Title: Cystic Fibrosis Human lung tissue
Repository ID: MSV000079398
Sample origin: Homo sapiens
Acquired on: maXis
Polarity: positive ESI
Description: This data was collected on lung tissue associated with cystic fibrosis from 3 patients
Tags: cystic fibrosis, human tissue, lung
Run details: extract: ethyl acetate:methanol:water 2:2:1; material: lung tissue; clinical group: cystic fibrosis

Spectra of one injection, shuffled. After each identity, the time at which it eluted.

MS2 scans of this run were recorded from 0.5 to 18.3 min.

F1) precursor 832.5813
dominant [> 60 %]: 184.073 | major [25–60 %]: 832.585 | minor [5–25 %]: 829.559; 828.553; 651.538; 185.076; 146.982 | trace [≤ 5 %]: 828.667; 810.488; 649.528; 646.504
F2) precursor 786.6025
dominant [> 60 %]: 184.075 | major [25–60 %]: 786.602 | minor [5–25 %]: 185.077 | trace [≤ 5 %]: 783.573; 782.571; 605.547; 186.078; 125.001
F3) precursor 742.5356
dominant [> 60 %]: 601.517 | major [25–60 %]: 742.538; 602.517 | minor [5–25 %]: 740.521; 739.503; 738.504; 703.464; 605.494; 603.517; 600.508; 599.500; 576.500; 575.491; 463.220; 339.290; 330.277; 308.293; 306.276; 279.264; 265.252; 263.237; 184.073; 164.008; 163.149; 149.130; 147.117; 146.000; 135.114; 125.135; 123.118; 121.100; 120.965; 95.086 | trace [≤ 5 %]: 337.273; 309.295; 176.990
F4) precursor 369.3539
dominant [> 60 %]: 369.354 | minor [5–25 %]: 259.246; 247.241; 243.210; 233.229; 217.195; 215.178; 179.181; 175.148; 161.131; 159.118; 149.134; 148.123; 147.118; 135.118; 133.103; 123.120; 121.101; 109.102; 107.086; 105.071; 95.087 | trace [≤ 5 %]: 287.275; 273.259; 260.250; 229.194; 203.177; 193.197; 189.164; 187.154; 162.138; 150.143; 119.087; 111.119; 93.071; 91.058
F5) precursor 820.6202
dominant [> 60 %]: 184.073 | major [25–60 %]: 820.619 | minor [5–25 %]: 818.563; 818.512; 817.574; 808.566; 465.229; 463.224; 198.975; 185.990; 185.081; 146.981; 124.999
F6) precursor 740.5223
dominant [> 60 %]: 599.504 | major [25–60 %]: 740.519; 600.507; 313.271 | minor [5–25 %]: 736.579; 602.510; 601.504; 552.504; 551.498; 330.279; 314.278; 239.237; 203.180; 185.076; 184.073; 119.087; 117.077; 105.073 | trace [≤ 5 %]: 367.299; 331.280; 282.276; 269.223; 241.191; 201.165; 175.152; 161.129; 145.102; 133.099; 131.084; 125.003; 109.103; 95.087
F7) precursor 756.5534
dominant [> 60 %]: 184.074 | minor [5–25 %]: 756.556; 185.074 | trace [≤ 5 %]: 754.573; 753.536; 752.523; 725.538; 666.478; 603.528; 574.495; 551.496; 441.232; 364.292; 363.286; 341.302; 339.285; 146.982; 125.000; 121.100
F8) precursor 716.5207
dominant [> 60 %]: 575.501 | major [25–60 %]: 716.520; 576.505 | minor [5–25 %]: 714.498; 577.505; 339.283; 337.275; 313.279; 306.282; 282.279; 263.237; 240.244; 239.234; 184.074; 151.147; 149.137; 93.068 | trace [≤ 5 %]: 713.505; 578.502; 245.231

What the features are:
F1 (832.5813): Likely formula C48H82NO8P ([M+H]+, ion C48H83NO8P+). Class: Glycerophospholipids. Confidence 0.95. tR 13.4 min.
F2 (786.6025): Level 3: PC 36:2 | C44H84NO8P | [M+H]+. tR 13.7 min.
F3 (742.5356): Ion formula C41H77NO8P+; adduct and structure open. Class: Glycerophospholipids. tR 14.1 min.
Fragment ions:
95.086 C7H11+
121.100 C9H13+
123.118 C9H15+
146.000 C4H5NO3P+
147.117 C11H15+
163.149 C12H19+
263.237 C18H31O+
265.252 C18H33O+
308.293 C20H38NO+
337.273 C21H37O3+
339.290 C21H39O3+
576.500 C36H66NO4+
600.508 C35H71NO4P+
601.517 C39H69O4+
602.517 C38H68NO4+
742.538 C41H77NO8P+ precursor
F4 (369.3539): Ion formula C27H45+; adduct and structure open. Class: Steroids and steroid derivatives. Confidence 1.00. tR 13.3 min.
Fragment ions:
93.071 C7H9+
105.071 C8H9+
107.086 C8H11+
109.102 C8H13+
119.087 C9H11+
121.101 C9H13+
135.118 C10H15+
147.118 C11H15+
149.134 C11H17+
159.118 C12H15+
161.131 C12H17+
175.148 C13H19+
189.164 C14H21+
215.178 C16H23+
217.195 C16H25+
229.194 C17H25+
233.229 C17H29+
243.210 C18H27+
247.241 C18H31+
273.259 C20H33+
287.275 C21H35+
369.354 C27H45+ precursor
F5 (820.6202): [M+H]+ of PC O-40:6, C48H86NO7P. tR 13.4 min.
F6 (740.5223): Ion formula C41H75NO8P+; adduct and structure open. Class: Glycerophospholipids. tR 13.2 min.
Fragment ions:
95.087 C7H11+
119.087 C9H11+
201.165 C15H21+
203.180 C15H23+
239.237 C16H31O+
313.271 C19H37O3+
330.279 C22H36NO+
599.504 C39H67O4+
600.507 C35H71NO4P+
740.519 C41H75NO8P+ precursor
F7 (756.5534): Likely formula C42H78NO8P ([M+H]+, ion C42H79NO8P+). Class: Glycerophospholipids. tR 13.7 min.
F8 (716.5207): Ion formula C39H75NO8P+; adduct and structure open. Class: Glycerophospholipids. Confidence 1.00. tR 14.1 min.
Fragment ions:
263.237 C18H31O+
282.279 C18H36NO+
306.282 C20H36NO+
337.275 C21H37O3+
575.501 C37H67O4+
716.520 C39H75NO8P+ precursor
